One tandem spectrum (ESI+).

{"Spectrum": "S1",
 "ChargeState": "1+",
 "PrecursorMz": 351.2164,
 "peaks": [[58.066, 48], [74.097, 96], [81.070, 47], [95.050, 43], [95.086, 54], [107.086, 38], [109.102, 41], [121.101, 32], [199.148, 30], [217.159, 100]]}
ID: C20H31O5+; most likely C20H30O5 as [M+H]+. No structure assigned. Eluted at 468 s.
Peaks: m/z 217.159 C15H21O+ (loss of C5H10O4) | m/z 199.148 C15H19+ (loss of C5H12O5) | m/z 109.102 C8H13+ | m/z 107.086 C8H11+ | m/z 95.086 C7H11+ | m/z 95.050 C6H7O+ | m/z 81.070 C6H9+

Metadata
Source given for the study: environmental samples
Mass spectrometer: Q Exactive HF
Preparation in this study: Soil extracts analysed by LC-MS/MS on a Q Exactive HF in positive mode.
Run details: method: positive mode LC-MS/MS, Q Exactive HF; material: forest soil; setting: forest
Data set: Tuebingen Forest Soil Meta-Metabolome
Accession: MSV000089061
